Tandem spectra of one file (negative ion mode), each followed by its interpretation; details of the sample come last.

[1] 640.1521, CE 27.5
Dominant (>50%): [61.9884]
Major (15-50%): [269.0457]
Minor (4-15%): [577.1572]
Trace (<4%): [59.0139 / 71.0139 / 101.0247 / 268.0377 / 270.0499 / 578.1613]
Precursor ion composition C27H30NO17-; no structure assigned.
Annotated peaks: 269.0457: C15H9O5-

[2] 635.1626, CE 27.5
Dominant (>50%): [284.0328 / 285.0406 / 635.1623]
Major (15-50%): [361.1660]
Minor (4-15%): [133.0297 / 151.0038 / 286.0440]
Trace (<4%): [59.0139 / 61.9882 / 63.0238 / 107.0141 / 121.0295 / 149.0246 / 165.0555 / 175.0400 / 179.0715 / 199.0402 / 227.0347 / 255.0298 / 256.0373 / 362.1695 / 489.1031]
Ion C29H31O16-, likely [M-H]- of C29H32O16; structure open. (p = 0.98).
Annotated peaks: 133.0297: C8H5O2-; 284.0328: C15H8O6-•; 285.0406: C15H9O6-; 361.1660: C20H25O6-; 635.1623: C29H31O16- precursor
Candidates for C29H32O16 [M-H]-, with the chance of each: 0.11 CC(=O)OCC1OC(Oc2cc(O)c3c(=O)cc(-c4ccc(O)c(O)c4)oc3c2)C(OC2OC(C)C(O)C(O)C2O)C(O)C1O (in silico); 0.89 other

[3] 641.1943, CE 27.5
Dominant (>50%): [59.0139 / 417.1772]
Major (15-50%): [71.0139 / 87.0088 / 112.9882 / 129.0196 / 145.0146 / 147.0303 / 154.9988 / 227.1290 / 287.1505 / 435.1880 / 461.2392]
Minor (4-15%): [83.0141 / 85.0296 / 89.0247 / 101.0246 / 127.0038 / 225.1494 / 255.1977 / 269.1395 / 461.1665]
Best ion formula, uncertain: C25H37O19-. (p = 0.82).
Annotated peaks: 59.0139: C2H3O2-; 71.0139: C3H3O2-; 83.0141: C4H3O2-; 85.0296: C4H5O2-; 87.0088: C3H3O3-; 89.0247: C3H5O3-; 101.0246: C4H5O3-; 112.9882: C4HO4-; 127.0038: C5H3O4-; 129.0196: C5H5O4-; 145.0146: C5H5O5-; 147.0303: C5H7O5-; 225.1494: C13H21O3-; 227.1290: C12H19O4-; 255.1977: C15H27O3-; 269.1395: C14H21O5-; 287.1505: C14H23O6-; 417.1772: C19H29O10-; 435.1880: C19H31O11-; 461.1665: C20H29O12-

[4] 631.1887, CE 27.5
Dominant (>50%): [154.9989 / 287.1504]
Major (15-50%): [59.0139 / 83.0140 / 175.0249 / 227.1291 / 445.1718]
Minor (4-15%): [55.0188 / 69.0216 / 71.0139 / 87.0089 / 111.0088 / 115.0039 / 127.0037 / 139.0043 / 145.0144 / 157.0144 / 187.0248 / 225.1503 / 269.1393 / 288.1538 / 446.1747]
Best ion formula, uncertain: C27H35O17-. (p = 0.63).
Annotated peaks: 55.0188: C3H3O-; 59.0139: C2H3O2-; 71.0139: C3H3O2-; 83.0140: C4H3O2-; 87.0089: C3H3O3-; 111.0088: C5H3O3-; 115.0039: C4H3O4-; 127.0037: C5H3O4-; 145.0144: C5H5O5-; 157.0144: C6H5O5-; 175.0249: C6H7O6-; 187.0248: C7H7O6-; 225.1503: C13H21O3-; 227.1291: C12H19O4-; 269.1393: C14H21O5-; 287.1504: C14H23O6-; 445.1718: C20H29O11-

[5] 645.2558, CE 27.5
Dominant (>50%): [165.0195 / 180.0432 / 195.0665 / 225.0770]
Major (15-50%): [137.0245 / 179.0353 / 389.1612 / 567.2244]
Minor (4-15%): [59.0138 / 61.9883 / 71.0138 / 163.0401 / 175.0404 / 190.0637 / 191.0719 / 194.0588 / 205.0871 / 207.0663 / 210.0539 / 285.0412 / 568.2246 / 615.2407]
The ion is C33H41O13-. (p = 0.99).
Annotated peaks: 59.0138: C2H3O2-; 71.0138: C3H3O2-; 137.0245: C7H5O3-; 163.0401: C9H7O3-; 165.0195: C8H5O4-; 175.0404: C10H7O3-; 179.0353: C9H7O4-; 180.0432: C9H8O4-•; 191.0719: C11H11O3-; 194.0588: C10H10O4-•; 195.0665: C10H11O4-; 205.0871: C12H13O3-; 207.0663: C11H11O4-; 225.0770: C11H13O5-; 285.0412: C15H9O6-; 389.1612: C21H25O7-; 567.2244: C31H35O10- (loss of C2H6O3)

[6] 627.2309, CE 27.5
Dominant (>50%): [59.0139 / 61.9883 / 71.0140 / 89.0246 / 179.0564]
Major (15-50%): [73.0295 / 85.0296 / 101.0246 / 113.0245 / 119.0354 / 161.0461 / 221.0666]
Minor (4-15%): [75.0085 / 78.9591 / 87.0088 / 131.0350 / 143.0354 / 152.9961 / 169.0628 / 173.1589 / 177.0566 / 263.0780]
The ion is C29H39O15-. (p = 0.98).
Annotated peaks: 59.0139: C2H3O2-; 71.0140: C3H3O2-; 73.0295: C3H5O2-; 75.0085: C2H3O3-; 85.0296: C4H5O2-; 87.0088: C3H3O3-; 89.0246: C3H5O3-; 101.0246: C4H5O3-; 113.0245: C5H5O3-; 119.0354: C4H7O4-; 131.0350: C5H7O4-; 143.0354: C6H7O4-; 161.0461: C6H9O5-; 177.0566: C10H9O3-; 179.0564: C6H11O6-; 221.0666: C8H13O7-; 263.0780: C10H15O8-

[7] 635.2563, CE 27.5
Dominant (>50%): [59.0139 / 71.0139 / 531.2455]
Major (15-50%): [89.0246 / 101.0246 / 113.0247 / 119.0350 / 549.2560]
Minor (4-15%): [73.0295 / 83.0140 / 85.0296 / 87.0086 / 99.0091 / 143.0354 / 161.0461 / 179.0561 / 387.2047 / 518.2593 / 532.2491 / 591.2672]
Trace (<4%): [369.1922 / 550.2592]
The ion is C28H43O16-. (p = 0.98).
Annotated peaks: 59.0139: C2H3O2-; 71.0139: C3H3O2-; 73.0295: C3H5O2-; 83.0140: C4H3O2-; 85.0296: C4H5O2-; 87.0086: C3H3O3-; 89.0246: C3H5O3-; 99.0091: C4H3O3-; 101.0246: C4H5O3-; 113.0247: C5H5O3-; 119.0350: C4H7O4-; 143.0354: C6H7O4-; 161.0461: C6H9O5-; 179.0561: C6H11O6-; 531.2455: C25H39O12-; 549.2560: C25H41O13- (loss of C3H2O3); 591.2672: C27H43O14- (loss of CO2)

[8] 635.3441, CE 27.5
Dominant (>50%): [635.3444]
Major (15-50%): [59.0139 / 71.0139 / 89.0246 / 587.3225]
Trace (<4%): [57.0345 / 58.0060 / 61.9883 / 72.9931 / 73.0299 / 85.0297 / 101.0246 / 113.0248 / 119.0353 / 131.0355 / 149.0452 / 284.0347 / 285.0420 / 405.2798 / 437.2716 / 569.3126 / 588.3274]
Ion C34H51O11-, likely [M-H]- of C34H52O11; structure open. (p = 0.98).
Annotated peaks: 57.0345: C3H5O-; 59.0139: C2H3O2-; 71.0139: C3H3O2-; 72.9931: C2HO3-; 85.0297: C4H5O2-; 89.0246: C3H5O3-; 101.0246: C4H5O3-; 113.0248: C5H5O3-; 119.0353: C4H7O4-; 131.0355: C5H7O4-; 149.0452: C5H9O5-; 437.2716: C28H37O4-; 587.3225: C33H47O9- (loss of CH4O2); 635.3444: C34H51O11- precursor

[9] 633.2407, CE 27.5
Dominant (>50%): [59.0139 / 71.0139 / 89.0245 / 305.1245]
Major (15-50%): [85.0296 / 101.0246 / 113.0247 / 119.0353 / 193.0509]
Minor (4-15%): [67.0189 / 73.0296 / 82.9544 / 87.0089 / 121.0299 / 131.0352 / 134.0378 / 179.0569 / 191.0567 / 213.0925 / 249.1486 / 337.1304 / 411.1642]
Best ion formula, uncertain: C28H41O16-. (p = 0.89).
Annotated peaks: 59.0139: C2H3O2-; 67.0189: C4H3O-; 71.0139: C3H3O2-; 73.0296: C3H5O2-; 85.0296: C4H5O2-; 87.0089: C3H3O3-; 89.0245: C3H5O3-; 101.0246: C4H5O3-; 113.0247: C5H5O3-; 119.0353: C4H7O4-; 121.0299: C7H5O2-; 131.0352: C5H7O4-; 179.0569: C6H11O6-; 191.0567: C7H11O6-; 193.0509: C10H9O4-; 213.0925: C14H13O2-; 305.1245: C13H21O8-; 337.1304: C17H21O7-

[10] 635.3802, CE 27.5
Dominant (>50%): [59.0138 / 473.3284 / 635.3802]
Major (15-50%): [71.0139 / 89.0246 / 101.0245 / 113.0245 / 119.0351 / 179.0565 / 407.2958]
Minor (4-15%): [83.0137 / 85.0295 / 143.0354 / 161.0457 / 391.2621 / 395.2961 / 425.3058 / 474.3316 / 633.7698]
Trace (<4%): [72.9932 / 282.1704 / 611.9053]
Ion C35H55O10-, likely [M-H]- of C35H56O10; structure open. (p = 0.96).
Annotated peaks: 59.0138: C2H3O2-; 71.0139: C3H3O2-; 72.9932: C2HO3-; 83.0137: C4H3O2-; 85.0295: C4H5O2-; 89.0246: C3H5O3-; 101.0245: C4H5O3-; 113.0245: C5H5O3-; 119.0351: C4H7O4-; 143.0354: C6H7O4-; 161.0457: C6H9O5-; 179.0565: C6H11O6-; 395.2961: C27H39O2-; 407.2958: C28H39O2-; 425.3058: C28H41O3-; 473.3284: C29H45O5-; 635.3802: C35H55O10- precursor

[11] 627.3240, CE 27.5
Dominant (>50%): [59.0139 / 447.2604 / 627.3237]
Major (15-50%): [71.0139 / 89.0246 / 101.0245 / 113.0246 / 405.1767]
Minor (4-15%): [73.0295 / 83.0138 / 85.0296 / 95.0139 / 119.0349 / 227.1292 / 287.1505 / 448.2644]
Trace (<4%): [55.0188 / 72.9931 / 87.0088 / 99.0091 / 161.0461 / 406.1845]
C28H51O15- fits the precursor and fragments; [M+HCOO]- of C27H50O13. Structure not assigned.
Annotated peaks: 59.0139: C2H3O2-; 71.0139: C3H3O2-; 73.0295: C3H5O2-; 83.0138: C4H3O2-; 85.0296: C4H5O2-; 89.0246: C3H5O3-; 95.0139: C5H3O2-; 101.0245: C4H5O3-; 113.0246: C5H5O3-; 119.0349: C4H7O4-; 227.1292: C12H19O4-; 287.1505: C14H23O6-; 405.1767: C18H29O10-; 447.2604: C22H39O9-; 627.3237: C28H51O15- precursor

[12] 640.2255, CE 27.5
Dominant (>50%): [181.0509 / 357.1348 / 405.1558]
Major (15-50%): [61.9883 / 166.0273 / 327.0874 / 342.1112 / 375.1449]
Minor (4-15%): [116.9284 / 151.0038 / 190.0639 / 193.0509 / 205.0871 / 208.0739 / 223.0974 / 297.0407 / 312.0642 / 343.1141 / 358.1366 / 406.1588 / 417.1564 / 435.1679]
Formula only (level 4): ion C29H38NO15-; adduct uncertain.
Annotated peaks: 166.0273: C8H6O4-•; 181.0509: C9H9O4-; 193.0509: C10H9O4-; 205.0871: C12H13O3-; 223.0974: C12H15O4-; 297.0407: C16H9O6-; 312.0642: C17H12O6-•; 327.0874: C18H15O6-; 342.1112: C19H18O6-•; 357.1348: C20H21O6-; 375.1449: C20H23O7-; 405.1558: C21H25O8-; 417.1564: C22H25O8-; 435.1679: C22H27O9-

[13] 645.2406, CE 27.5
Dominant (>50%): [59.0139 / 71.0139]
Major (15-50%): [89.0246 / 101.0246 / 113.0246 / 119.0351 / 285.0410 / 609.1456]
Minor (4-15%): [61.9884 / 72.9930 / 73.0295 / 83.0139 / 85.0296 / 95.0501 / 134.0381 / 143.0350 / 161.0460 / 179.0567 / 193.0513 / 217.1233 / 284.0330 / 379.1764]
Best ion formula, uncertain: C29H41O16-. (p = 0.90).
Annotated peaks: 59.0139: C2H3O2-; 71.0139: C3H3O2-; 72.9930: C2HO3-; 73.0295: C3H5O2-; 83.0139: C4H3O2-; 85.0296: C4H5O2-; 89.0246: C3H5O3-; 95.0501: C6H7O-; 101.0246: C4H5O3-; 113.0246: C5H5O3-; 119.0351: C4H7O4-; 143.0350: C6H7O4-; 161.0460: C6H9O5-; 179.0567: C6H11O6-; 193.0513: C10H9O4-; 217.1233: C14H17O2-; 285.0410: C15H9O6-; 379.1764: C20H27O7-

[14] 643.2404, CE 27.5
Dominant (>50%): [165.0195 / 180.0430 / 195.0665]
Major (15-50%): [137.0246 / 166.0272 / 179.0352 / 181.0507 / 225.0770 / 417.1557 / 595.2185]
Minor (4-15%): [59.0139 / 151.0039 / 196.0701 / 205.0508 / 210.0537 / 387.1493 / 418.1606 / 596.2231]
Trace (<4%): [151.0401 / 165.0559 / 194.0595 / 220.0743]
The ion is C33H39O13-. Class: Furanoid lignans. (p = 0.99).
Annotated peaks: 59.0139: C2H3O2-; 137.0246: C7H5O3-; 165.0195: C8H5O4-; 166.0272: C8H6O4-•; 179.0352: C9H7O4-; 180.0430: C9H8O4-•; 181.0507: C9H9O4-; 195.0665: C10H11O4-; 205.0508: C11H9O4-; 210.0537: C10H10O5-•; 225.0770: C11H13O5-; 417.1557: C22H25O8-; 595.2185: C32H35O11- (loss of CH4O2)

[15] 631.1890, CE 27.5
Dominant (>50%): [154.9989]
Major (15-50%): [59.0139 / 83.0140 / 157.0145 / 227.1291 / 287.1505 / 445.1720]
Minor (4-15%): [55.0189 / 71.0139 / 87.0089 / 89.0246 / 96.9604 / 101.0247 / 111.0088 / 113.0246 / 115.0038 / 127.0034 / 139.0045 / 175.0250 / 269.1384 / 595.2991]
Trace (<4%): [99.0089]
Best ion formula, uncertain: C27H35O17-. (p = 0.63).
Annotated peaks: 55.0189: C3H3O-; 59.0139: C2H3O2-; 71.0139: C3H3O2-; 83.0140: C4H3O2-; 87.0089: C3H3O3-; 89.0246: C3H5O3-; 101.0247: C4H5O3-; 111.0088: C5H3O3-; 113.0246: C5H5O3-; 115.0038: C4H3O4-; 127.0034: C5H3O4-; 157.0145: C6H5O5-; 175.0250: C6H7O6-; 227.1291: C12H19O4-; 287.1505: C14H23O6-; 445.1720: C20H29O11-

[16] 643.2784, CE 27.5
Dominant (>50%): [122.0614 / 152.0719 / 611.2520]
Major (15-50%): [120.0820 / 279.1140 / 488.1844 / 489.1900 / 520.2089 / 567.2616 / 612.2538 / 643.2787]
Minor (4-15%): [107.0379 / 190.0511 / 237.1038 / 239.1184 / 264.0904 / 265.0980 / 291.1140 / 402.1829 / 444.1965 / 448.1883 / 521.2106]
Ion C35H39N4O8-, likely [M-H]- of C35H40N4O8; structure open. (p = 1.00).
Annotated peaks: 120.0820: C8H10N-; 122.0614: C7H8NO-; 152.0719: C8H10NO2-; 190.0511: C10H8NO3-; 237.1038: C15H13N2O-; 264.0904: C16H12N2O2-•; 265.0980: C16H13N2O2-; 279.1140: C17H15N2O2-; 291.1140: C18H15N2O2-; 402.1829: C24H24N3O3-; 448.1883: C25H26N3O5-; 488.1844: C27H26N3O6-; 520.2089: C28H30N3O7-; 567.2616: C33H35N4O5- (loss of C2H4O3); 611.2520: C34H35N4O7- (loss of CH4O); 643.2787: C35H39N4O8- precursor
Candidates for C35H40N4O8 [M-H]-, with the chance of each: 0.29 C=CC1=C(C)C(Cc2[nH]c(C3c4[nH]c(Cc5[nH]c(C=O)c(C)c5CCO)c(C)c4C(=O)C3C(=O)OC)c(CCC(=O)O)c2C)NC1=O; 0.71 other

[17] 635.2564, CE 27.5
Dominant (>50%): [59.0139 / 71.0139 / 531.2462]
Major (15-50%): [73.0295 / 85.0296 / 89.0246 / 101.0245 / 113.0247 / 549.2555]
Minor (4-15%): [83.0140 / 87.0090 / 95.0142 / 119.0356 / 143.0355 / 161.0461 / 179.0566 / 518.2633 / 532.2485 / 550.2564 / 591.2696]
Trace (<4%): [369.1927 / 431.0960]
The ion is C28H43O16-. (p = 0.98).
Annotated peaks: 59.0139: C2H3O2-; 71.0139: C3H3O2-; 73.0295: C3H5O2-; 83.0140: C4H3O2-; 85.0296: C4H5O2-; 87.0090: C3H3O3-; 89.0246: C3H5O3-; 95.0142: C5H3O2-; 101.0245: C4H5O3-; 113.0247: C5H5O3-; 119.0356: C4H7O4-; 143.0355: C6H7O4-; 161.0461: C6H9O5-; 179.0566: C6H11O6-; 531.2462: C25H39O12-; 549.2555: C25H41O13- (loss of C3H2O3)

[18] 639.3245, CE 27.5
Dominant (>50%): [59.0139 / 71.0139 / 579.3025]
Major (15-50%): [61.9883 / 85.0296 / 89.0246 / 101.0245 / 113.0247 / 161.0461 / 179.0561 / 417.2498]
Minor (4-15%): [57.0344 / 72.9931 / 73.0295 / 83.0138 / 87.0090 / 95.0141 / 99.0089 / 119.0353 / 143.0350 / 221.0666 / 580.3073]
The ion is C29H51O15-. (p = 0.93).
Annotated peaks: 57.0344: C3H5O-; 59.0139: C2H3O2-; 71.0139: C3H3O2-; 72.9931: C2HO3-; 73.0295: C3H5O2-; 83.0138: C4H3O2-; 85.0296: C4H5O2-; 87.0090: C3H3O3-; 89.0246: C3H5O3-; 95.0141: C5H3O2-; 99.0089: C4H3O3-; 101.0245: C4H5O3-; 113.0247: C5H5O3-; 119.0353: C4H7O4-; 143.0350: C6H7O4-; 161.0461: C6H9O5-; 179.0561: C6H11O6-; 221.0666: C8H13O7-; 417.2498: C21H37O8-; 579.3025: C27H47O13- (loss of C2H4O2)

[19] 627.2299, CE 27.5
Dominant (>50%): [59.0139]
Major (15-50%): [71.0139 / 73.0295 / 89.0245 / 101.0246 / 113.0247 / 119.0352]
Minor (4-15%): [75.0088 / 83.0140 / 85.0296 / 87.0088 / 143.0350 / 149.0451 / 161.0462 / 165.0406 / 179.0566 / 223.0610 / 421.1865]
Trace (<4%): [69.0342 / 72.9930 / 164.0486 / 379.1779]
The ion is C29H39O15-. (p = 0.98).
Annotated peaks: 59.0139: C2H3O2-; 71.0139: C3H3O2-; 73.0295: C3H5O2-; 75.0088: C2H3O3-; 83.0140: C4H3O2-; 85.0296: C4H5O2-; 87.0088: C3H3O3-; 89.0245: C3H5O3-; 101.0246: C4H5O3-; 113.0247: C5H5O3-; 119.0352: C4H7O4-; 143.0350: C6H7O4-; 149.0451: C5H9O5-; 161.0462: C6H9O5-; 165.0406: C5H9O6-; 179.0566: C6H11O6-; 223.0610: C11H11O5-; 421.1865: C22H29O8-

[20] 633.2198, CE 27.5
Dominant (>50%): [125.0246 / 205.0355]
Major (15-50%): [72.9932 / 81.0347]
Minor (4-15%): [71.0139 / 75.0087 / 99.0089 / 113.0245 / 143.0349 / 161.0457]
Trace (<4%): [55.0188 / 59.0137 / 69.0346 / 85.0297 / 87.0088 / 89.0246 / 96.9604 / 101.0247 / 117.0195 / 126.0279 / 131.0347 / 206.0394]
Best ion formula, uncertain: C31H37O14-. (p = 0.59).
Annotated peaks: 71.0139: C3H3O2-; 72.9932: C2HO3-; 75.0087: C2H3O3-; 81.0347: C5H5O-; 99.0089: C4H3O3-; 113.0245: C5H5O3-; 125.0246: C6H5O3-; 143.0349: C6H7O4-; 161.0457: C6H9O5-; 205.0355: C7H9O7-

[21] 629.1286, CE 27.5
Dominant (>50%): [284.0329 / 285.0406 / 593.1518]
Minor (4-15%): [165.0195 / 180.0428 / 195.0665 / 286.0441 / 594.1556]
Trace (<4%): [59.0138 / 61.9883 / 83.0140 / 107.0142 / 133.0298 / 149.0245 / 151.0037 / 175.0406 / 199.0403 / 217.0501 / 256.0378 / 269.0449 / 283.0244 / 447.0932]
kaempferol-3-O-rutinoside, CC1OC(OCC2OC(Oc3c(-c4ccc(O)cc4)oc4cc(O)cc(O)c4c3=O)C(O)C(O)C2O)C(O)C(O)C1O or a close isomer (C27H30O15, [M+Cl]-). (p = 0.96).
Annotated peaks: 165.0195: C8H5O4-; 195.0665: C10H11O4-; 284.0329: C15H8O6-•; 285.0406: C15H9O6-; 593.1518: C27H29O15- (loss of HCl)
Candidates for C27H30O15 [M+Cl]-, with the chance of each: 0.33 kaempferol-3-O-rutinoside, CC1OC(OCC2OC(Oc3c(-c4ccc(O)cc4)oc4cc(O)cc(O)c4c3=O)C(O)C(O)C2O)C(O)C(O)C1O; 0.07 Kaempferol-7-O-neohesperidoside, CC1OC(OC2C(Oc3cc(O)c4c(=O)c(O)c(-c5ccc(O)cc5)oc4c3)OC(CO)C(O)C2O)C(O)C(O)C1O; 0.06 Kaempferol-3-O-glucosyl(1-2)rhamnoside, CC1OC(Oc2c(-c3ccc(O)cc3)oc3cc(O)cc(O)c3c2=O)C(OC2OC(CO)C(O)C(O)C2O)C(O)C1O; 0.05 Multiflorin B, CC1OC(Oc2c(-c3ccc(O)cc3)oc3cc(O)cc(O)c3c2=O)C(O)C(O)C1OC1OC(CO)C(O)C(O)C1O; 0.05 kaempfenol-3-rham(4)-gluc, CC1OC(OC2C(CO)OC(Oc3c(-c4ccc(O)cc4)oc4cc(O)cc(O)c4c3=O)C(O)C2O)C(O)C(O)C1O; 0.44 other

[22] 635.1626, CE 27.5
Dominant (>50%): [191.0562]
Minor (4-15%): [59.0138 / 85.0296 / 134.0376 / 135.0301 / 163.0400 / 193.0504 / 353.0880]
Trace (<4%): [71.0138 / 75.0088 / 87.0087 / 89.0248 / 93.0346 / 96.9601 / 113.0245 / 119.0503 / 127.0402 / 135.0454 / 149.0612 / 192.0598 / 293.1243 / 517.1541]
Ion C29H31O16-, likely [M-H]- of C29H32O16; structure open. (p = 0.94).
Annotated peaks: 59.0138: C2H3O2-; 85.0296: C4H5O2-; 135.0301: C4H7O5-; 163.0400: C9H7O3-; 191.0562: C7H11O6-; 193.0504: C10H9O4-; 353.0880: C16H17O9-

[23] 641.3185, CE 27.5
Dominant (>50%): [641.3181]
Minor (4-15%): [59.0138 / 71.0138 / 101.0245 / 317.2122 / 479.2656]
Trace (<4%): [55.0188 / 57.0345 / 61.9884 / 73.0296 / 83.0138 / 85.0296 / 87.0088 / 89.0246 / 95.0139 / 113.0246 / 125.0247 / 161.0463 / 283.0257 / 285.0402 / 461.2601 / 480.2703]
Steviolbioside, C32H50O13, [M-H]-, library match (level 2). SMILES C1(O)C(CO)OC(OC2C(OC34CCC5C(CCC6C(C)(C(=O)O)CCCC56C)(CC3=C)C4)OC(CO)C(O)C2O)C(O)C1O A positional isomer or stereoisomer could give the same spectrum.
Annotated peaks: 55.0188: C3H3O-; 59.0138: C2H3O2-; 71.0138: C3H3O2-; 73.0296: C3H5O2-; 83.0138: C4H3O2-; 85.0296: C4H5O2-; 89.0246: C3H5O3-; 95.0139: C5H3O2-; 101.0245: C4H5O3-; 113.0246: C5H5O3-; 317.2122: C20H29O3-; 479.2656: C26H39O8-; 641.3181: C32H49O13- precursor

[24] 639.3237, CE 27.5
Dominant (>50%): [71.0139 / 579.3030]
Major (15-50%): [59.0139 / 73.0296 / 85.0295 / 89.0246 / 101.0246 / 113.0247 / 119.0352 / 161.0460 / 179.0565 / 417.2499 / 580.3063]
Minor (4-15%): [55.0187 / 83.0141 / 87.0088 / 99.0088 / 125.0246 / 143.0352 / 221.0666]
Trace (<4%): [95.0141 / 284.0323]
The ion is C29H51O15-. (p = 0.93).
Annotated peaks: 55.0187: C3H3O-; 59.0139: C2H3O2-; 71.0139: C3H3O2-; 73.0296: C3H5O2-; 83.0141: C4H3O2-; 85.0295: C4H5O2-; 87.0088: C3H3O3-; 89.0246: C3H5O3-; 99.0088: C4H3O3-; 101.0246: C4H5O3-; 113.0247: C5H5O3-; 119.0352: C4H7O4-; 125.0246: C6H5O3-; 143.0352: C6H7O4-; 161.0460: C6H9O5-; 179.0565: C6H11O6-; 221.0666: C8H13O7-; 417.2499: C21H37O8-; 579.3030: C27H47O13- (loss of C2H4O2)

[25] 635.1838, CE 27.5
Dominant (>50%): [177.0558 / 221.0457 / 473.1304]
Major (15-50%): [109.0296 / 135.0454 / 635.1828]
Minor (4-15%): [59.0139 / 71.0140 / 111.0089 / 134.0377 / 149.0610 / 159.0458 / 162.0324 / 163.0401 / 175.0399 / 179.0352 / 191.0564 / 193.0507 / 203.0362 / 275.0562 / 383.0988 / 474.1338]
Ion C26H35O18-, likely [M-H]- of C26H36O18; structure open. (p = 0.83).
Annotated peaks: 59.0139: C2H3O2-; 71.0140: C3H3O2-; 109.0296: C6H5O2-; 111.0089: C5H3O3-; 135.0454: C8H7O2-; 149.0610: C9H9O2-; 159.0458: C10H7O2-; 162.0324: C9H6O3-•; 163.0401: C9H7O3-; 175.0399: C10H7O3-; 177.0558: C10H9O3-; 179.0352: C9H7O4-; 191.0564: C7H11O6-; 193.0507: C10H9O4-; 203.0362: C11H7O4-; 221.0457: C11H9O5-; 275.0562: C14H11O6-; 383.0988: C17H19O10-; 473.1304: C20H25O13-; 635.1828: C26H35O18- precursor
Candidates for C26H36O18 [M-H]-, with the chance of each: 0.15 O=C(C=Cc1ccc(O)c(OC2OC(CO)C(O)C(O)C2O)c1)OC1OC(CO)C(O)C(O)C1OC1COC(O)C(O)C1O; 0.85 other

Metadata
Source given for the study: Platycodon grandiflorus
MS platform: Q Exactive
Project: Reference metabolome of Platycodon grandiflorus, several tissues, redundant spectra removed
